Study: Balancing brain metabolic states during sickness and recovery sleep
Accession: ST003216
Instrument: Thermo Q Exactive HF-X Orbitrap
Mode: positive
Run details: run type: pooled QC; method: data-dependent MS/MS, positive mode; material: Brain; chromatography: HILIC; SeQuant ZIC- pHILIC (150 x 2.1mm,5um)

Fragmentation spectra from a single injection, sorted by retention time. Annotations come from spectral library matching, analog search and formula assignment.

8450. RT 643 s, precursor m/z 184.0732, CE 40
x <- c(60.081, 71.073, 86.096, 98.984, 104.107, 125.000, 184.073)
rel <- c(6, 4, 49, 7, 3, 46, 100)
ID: The ion is C5H15NO4P+.
Assigned peaks: 184.073 precursor; 125.000 C2H6O4P+ (C3H9N lost); 104.107 C5H14NO+ (HPO3 lost); 98.984 H4O4P+ (C5H11N lost); 86.096 C5H12N+ (H3PO4 lost); 60.081 C3H10N+ (C2H5O4P lost)

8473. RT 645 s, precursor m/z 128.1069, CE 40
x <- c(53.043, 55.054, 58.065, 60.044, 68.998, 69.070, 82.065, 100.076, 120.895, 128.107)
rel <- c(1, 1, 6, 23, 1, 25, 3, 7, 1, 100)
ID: The ion is C7H14NO+.
Assigned peaks: 128.107 precursor; 100.076 C5H10NO+ (C2H4 lost); 82.065 C5H8N+ (C2H6O lost); 69.070 C5H9+ (C2H5NO lost); 60.044 C2H6NO+ (C5H8 lost); 58.065 C3H8N+ (C4H6O lost); 55.054 C4H7+ (C3H7NO lost)

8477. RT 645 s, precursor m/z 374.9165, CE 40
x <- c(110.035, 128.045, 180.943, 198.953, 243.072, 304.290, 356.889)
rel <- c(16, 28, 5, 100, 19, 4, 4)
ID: Unknown.

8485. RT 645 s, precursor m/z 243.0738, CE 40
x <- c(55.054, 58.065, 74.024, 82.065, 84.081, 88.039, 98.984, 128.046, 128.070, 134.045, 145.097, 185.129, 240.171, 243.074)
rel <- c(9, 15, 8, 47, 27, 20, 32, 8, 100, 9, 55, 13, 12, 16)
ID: Likely formula C6H15N2O6P ([M+H]+, ion C6H16N2O6P+). Class: Carboxylic acids and derivatives.
Assigned peaks: 243.074 precursor; 145.097 C6H13N2O2+ (H3PO4 lost); 128.070 C6H10NO2+ (H6NO4P lost); 98.984 H4O4P+ (C6H12N2O2 lost); 88.039 C3H6NO2+ (C3H10NO4P lost); 84.081 C5H10N+ (CH6NO6P lost); 82.065 C5H8N+ (CH8NO6P lost); 74.024 C2H4NO2+ (C4H12NO4P lost); 58.065 C3H8N+ (C3H8NO6P lost); 55.054 C4H7+ (C2H9N2O6P lost)
Ranked candidates for C6H15N2O6P [M+H]+: 5-phosphonooxy-lysine, NCC(CCC(N)C(=O)O)OP(=O)(O)O: 0.33; not listed: 0.67

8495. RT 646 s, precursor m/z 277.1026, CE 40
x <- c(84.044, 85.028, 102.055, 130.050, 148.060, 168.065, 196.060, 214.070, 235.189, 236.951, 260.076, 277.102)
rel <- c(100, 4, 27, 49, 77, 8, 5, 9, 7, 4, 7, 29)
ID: Putatively .gamma.-Glutamyl-L-glutamic Acid (C10H16N2O7, [M+H]+): NC(CCC(=O)NC(CCC(=O)O)C(=O)O)C(=O)O. Compound class: Carboxylic acids and derivatives.
Assigned peaks: 277.102 precursor; 260.076 C10H14NO7+ (NH3 lost); 214.070 C9H12NO5+ (CH5NO2 lost); 196.060 C9H10NO4+ (CH7NO3 lost); 168.065 C8H10NO3+ (C2H7NO4 lost); 148.060 C5H10NO4+ (piece *NC(CCC(=O)O)C(=O)O); 130.050 C5H8NO3+ (piece *C(=O)CCC(N)C(=O)O); 102.055 C4H8NO2+ (piece *CCC(N)C(=O)O); 85.028 C4H5O2+ (C6H12N2O5 lost); 84.044 C4H6NO+ (C6H11NO6 lost)

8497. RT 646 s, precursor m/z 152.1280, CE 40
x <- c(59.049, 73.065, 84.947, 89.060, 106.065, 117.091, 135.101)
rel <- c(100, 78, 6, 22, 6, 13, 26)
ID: Likely formula C6H14O3 ([M+NH4]+, ion C6H18NO3+). Class: Organooxygen compounds.
Assigned peaks: 135.101 C6H15O3+ (NH3 lost); 117.091 C6H13O2+ (H2O + NH3 lost); 89.060 C4H9O2+ (C2H9NO lost); 73.065 C4H9O+ (C2H9NO2 lost); 59.049 C3H7O+ (C3H11NO2 lost)

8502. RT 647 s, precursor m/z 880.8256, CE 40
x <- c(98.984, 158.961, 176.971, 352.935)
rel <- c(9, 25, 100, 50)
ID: No annotation.

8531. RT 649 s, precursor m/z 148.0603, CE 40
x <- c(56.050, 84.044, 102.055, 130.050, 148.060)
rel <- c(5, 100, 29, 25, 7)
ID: Putatively glutamic acid (C5H9NO4, [M+H]+): NC(CCC(=O)O)C(=O)O. Compound class: Carboxylic acids and derivatives. May be an in-source fragment of 8495.
Assigned peaks: 148.060 precursor; 130.050 C5H8NO3+ (H2O lost); 102.055 C4H8NO2+ (CH2O2 lost); 84.044 C4H6NO+ (CH2O2 + H2O lost); 56.050 C3H6N+ (C2H4O4 lost)

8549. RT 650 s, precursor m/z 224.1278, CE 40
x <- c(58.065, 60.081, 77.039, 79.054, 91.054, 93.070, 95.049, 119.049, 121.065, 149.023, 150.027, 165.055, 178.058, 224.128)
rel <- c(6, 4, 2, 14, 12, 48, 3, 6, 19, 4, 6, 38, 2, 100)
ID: The ion is C12H18NO3+.
Assigned peaks: 224.128 precursor; 165.055 C9H9O3+ (C3H9N lost); 121.065 C8H9O+ (C4H9NO2 lost); 119.049 C8H7O+ (C4H11NO2 lost); 95.049 C6H7O+ (C6H11NO2 lost); 93.070 C7H9+ (C5H9NO3 lost); 91.054 C7H7+ (C5H11NO3 lost); 79.054 C6H7+ (C6H11NO3 lost); 77.039 C6H5+ (C6H13NO3 lost); 60.081 C3H10N+ (C9H8O3 lost); 58.065 C3H8N+ (C9H10O3 lost)
Ranked candidates for C12H18NO3 [M]+: tyrosine betaine, C[N+](C)(C)C(Cc1ccc(O)cc1)C(=O)O: 0.10; C[N+](C)(C)CC(OC(=O)O)c1ccccc1 (in silico): 0.05; not listed: 0.85

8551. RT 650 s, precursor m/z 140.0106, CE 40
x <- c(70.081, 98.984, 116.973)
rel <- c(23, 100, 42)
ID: The ion is C2H7NO4P+.
Assigned peaks: 98.984 H4O4P+ (C2H3N lost)

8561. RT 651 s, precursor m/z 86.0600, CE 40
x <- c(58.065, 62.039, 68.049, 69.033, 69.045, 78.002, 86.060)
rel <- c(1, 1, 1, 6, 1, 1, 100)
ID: The ion is C4H8NO+.
Assigned peaks: 86.060 precursor; 69.033 C4H5O+ (NH3 lost); 68.049 C4H6N+ (H2O lost); 58.065 C3H8N+ (CO lost)

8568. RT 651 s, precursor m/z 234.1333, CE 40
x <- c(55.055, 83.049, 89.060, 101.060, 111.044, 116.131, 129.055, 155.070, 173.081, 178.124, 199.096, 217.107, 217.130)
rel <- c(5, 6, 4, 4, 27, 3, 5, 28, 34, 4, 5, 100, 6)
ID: The ion is C10H20NO5+.
Assigned peaks: 217.107 C10H17O5+ (NH3 lost); 199.096 C10H15O4+ (H2O + NH3 lost); 173.081 C8H13O4+ (C2H7NO lost); 155.070 C8H11O3+ (C2H9NO2 lost); 129.055 C6H9O3+ (C4H11NO2 lost); 111.044 C6H7O2+ (C4H13NO3 lost); 101.060 C5H9O2+ (C5H11NO3 lost); 89.060 C4H9O2+ (C6H11NO3 lost); 83.049 C5H7O+ (C5H13NO4 lost); 55.055 C4H7+ (C6H13NO5 lost)

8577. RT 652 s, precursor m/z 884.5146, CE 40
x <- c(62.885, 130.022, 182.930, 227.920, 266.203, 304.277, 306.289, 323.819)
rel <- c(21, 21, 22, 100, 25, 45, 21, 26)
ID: Unassigned.

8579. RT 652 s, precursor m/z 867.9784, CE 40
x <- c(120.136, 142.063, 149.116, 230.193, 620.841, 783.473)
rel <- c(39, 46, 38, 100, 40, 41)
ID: Unknown.

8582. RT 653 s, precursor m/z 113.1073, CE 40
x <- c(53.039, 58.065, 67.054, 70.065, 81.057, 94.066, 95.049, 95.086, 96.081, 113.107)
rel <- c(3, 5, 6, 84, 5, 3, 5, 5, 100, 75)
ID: The ion is C6H13N2+.
Assigned peaks: 113.107 precursor; 96.081 C6H10N+ (NH3 lost); 70.065 C4H8N+ (C2H5N lost); 67.054 C5H7+ (CH6N2 lost); 58.065 C3H8N+ (C3H5N lost)

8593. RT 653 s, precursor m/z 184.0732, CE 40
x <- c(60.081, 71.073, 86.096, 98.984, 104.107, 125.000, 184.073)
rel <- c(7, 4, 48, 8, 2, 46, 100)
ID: The ion is C5H15NO4P+.
Assigned peaks: 184.073 precursor; 125.000 C2H6O4P+ (C3H9N lost); 104.107 C5H14NO+ (HPO3 lost); 98.984 H4O4P+ (C5H11N lost); 86.096 C5H12N+ (H3PO4 lost); 60.081 C3H10N+ (C2H5O4P lost)

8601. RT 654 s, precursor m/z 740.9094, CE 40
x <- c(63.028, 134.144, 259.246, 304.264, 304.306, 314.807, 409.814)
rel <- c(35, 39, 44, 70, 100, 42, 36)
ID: Not annotated.

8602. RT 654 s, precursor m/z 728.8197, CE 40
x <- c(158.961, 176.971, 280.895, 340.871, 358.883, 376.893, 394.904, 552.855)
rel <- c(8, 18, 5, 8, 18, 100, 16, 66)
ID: Unassigned.

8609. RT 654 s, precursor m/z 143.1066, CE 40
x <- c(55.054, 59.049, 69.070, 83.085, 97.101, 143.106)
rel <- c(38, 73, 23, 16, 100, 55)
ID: Likely formula C8H14O2 ([M+H]+, ion C8H15O2+).
Assigned peaks: 143.106 precursor; 97.101 C7H13+ (CH2O2 lost); 83.085 C6H11+ (C2H4O2 lost); 69.070 C5H9+ (C3H6O2 lost); 59.049 C3H7O+ (C5H8O lost); 55.054 C4H7+ (C4H8O2 lost)

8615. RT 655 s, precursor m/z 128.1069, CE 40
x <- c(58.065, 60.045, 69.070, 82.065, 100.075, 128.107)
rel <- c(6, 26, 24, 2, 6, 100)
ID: The ion is C7H14NO+.
Assigned peaks: 128.107 precursor; 100.075 C5H10NO+ (C2H4 lost); 82.065 C5H8N+ (C2H6O lost); 69.070 C5H9+ (C2H5NO lost); 60.045 C2H6NO+ (C5H8 lost); 58.065 C3H8N+ (C4H6O lost)
Ranked candidates for C7H13NO [M+H]+: N-cyclopentylacetamide, CC(=O)NC1CCCC1: 0.17; 2,4,4-trimethyl-5,6-dihydro-1,3-oxazine, CC1=NC(C)(C)CCO1: 0.04; not listed: 0.79

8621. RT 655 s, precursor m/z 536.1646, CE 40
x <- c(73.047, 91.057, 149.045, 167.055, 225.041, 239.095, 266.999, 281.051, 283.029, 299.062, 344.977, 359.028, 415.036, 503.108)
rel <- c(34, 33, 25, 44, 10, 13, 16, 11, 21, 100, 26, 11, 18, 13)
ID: Unknown.

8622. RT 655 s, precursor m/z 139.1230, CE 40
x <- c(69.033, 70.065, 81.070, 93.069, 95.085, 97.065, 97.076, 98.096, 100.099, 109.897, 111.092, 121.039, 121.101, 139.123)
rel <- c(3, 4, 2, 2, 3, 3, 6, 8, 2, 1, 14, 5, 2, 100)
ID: The ion is C8H15N2+.
Assigned peaks: 139.123 precursor; 111.092 C6H11N2+ (C2H4 lost); 98.096 C6H12N+ (C2H3N lost); 97.076 C5H9N2+ (C3H6 lost); 95.085 C7H11+ (CH4N2 lost); 93.069 C7H9+ (CH6N2 lost); 81.070 C6H9+ (C2H6N2 lost); 70.065 C4H8N+ (C4H7N lost)

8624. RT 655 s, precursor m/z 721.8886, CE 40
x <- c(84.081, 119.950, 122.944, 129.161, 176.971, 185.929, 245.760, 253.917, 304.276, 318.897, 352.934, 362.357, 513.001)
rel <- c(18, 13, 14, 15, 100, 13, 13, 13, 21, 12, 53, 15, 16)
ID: Unknown.

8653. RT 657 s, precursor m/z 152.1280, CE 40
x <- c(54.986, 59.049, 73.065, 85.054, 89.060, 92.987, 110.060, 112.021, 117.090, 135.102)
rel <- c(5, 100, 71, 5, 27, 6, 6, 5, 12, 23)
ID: Likely formula C6H14O3 ([M+NH4]+, ion C6H18NO3+). Class: Organooxygen compounds.
Assigned peaks: 135.102 C6H15O3+ (NH3 lost); 117.090 C6H13O2+ (H2O + NH3 lost); 89.060 C4H9O2+ (C2H9NO lost); 73.065 C4H9O+ (C2H9NO2 lost); 59.049 C3H7O+ (C3H11NO2 lost)

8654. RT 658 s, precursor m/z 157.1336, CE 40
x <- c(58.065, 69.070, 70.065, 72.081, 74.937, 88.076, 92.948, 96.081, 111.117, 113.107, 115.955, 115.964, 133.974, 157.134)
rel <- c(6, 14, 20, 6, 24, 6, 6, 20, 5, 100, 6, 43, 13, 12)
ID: The ion is C8H17N2O+.
Assigned peaks: 157.134 precursor; 113.107 C6H13N2+ (C2H4O lost); 96.081 C6H10N+ (C2H7NO lost); 88.076 C4H10NO+ (C4H7N lost); 72.081 C4H10N+ (C4H7NO lost); 70.065 C4H8N+ (C4H9NO lost); 69.070 C5H9+ (C3H8N2O lost); 58.065 C3H8N+ (C5H9NO lost)

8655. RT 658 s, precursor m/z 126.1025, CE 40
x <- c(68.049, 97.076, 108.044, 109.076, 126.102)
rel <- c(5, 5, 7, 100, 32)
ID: The ion is C6H12N3+. Class: Organonitrogen compounds.
Assigned peaks: 126.102 precursor; 109.076 C6H9N2+ (NH3 lost); 97.076 C5H9N2+ (CH3N lost); 68.049 C4H6N+ (C2H6N2 lost)

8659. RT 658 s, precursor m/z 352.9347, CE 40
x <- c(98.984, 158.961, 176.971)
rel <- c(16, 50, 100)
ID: No confident match or formula.

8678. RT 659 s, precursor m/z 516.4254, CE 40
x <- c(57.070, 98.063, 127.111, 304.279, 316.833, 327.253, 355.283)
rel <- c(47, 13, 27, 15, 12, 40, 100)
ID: The ion is C29H58NO6+. Class: Glycerolipids.
Assigned peaks: 355.283 C21H39O4+ (C8H19NO2 lost); 327.253 C19H35O4+ (C10H23NO2 lost); 127.111 C8H15O+; 57.070 C4H9+

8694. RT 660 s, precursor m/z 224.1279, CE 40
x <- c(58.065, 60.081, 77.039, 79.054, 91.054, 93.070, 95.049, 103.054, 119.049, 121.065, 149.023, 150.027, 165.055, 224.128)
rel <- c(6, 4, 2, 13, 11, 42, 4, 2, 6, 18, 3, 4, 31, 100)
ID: The ion is C12H18NO3+.
Assigned peaks: 224.128 precursor; 165.055 C9H9O3+ (C3H9N lost); 121.065 C8H9O+ (C4H9NO2 lost); 119.049 C8H7O+ (C4H11NO2 lost); 103.054 C8H7+ (C4H11NO3 lost); 95.049 C6H7O+ (C6H11NO2 lost); 93.070 C7H9+ (C5H9NO3 lost); 91.054 C7H7+ (C5H11NO3 lost); 79.054 C6H7+ (C6H11NO3 lost); 77.039 C6H5+ (C6H13NO3 lost); 60.081 C3H10N+ (C9H8O3 lost); 58.065 C3H8N+ (C9H10O3 lost)
Ranked candidates for C12H18NO3 [M]+: tyrosine betaine, C[N+](C)(C)C(Cc1ccc(O)cc1)C(=O)O: 0.10; C[N+](C)(C)CC(OC(=O)O)c1ccccc1 (in silico): 0.05; not listed: 0.85

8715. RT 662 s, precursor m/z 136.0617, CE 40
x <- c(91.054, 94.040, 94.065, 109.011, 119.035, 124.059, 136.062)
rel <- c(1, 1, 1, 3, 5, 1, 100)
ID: The ion is C5H6N5+. Class: Imidazopyrimidines.
Assigned peaks: 136.062 precursor; 119.035 C5H3N4+ (NH3 lost); 94.040 C4H4N3+ (CH2N2 lost)

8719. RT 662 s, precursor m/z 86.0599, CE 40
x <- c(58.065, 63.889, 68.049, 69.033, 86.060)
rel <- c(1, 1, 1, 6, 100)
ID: The ion is C4H8NO+. Possibly formed in the source.
Assigned peaks: 86.060 precursor; 69.033 C4H5O+ (NH3 lost); 68.049 C4H6N+ (H2O lost); 58.065 C3H8N+ (CO lost)

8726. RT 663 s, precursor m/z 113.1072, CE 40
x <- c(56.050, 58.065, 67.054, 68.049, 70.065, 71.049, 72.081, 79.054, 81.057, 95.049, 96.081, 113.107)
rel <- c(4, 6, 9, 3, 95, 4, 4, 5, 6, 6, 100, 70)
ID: The ion is C6H13N2+.
Assigned peaks: 113.107 precursor; 96.081 C6H10N+ (NH3 lost); 70.065 C4H8N+ (C2H5N lost); 67.054 C5H7+ (CH6N2 lost); 58.065 C3H8N+ (C3H5N lost); 56.050 C3H6N+ (C3H7N lost)

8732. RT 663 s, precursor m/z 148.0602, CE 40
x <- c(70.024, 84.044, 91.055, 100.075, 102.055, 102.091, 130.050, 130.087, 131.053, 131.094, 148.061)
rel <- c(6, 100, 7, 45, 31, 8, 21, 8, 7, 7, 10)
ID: The ion is C5H10NO4+. Class: Carboxylic acids and derivatives. Possibly formed in the source.
Assigned peaks: 148.061 precursor; 130.050 C5H8NO3+ (H2O lost); 102.055 C4H8NO2+ (CH2O2 lost); 84.044 C4H6NO+ (CH2O2 + H2O lost)
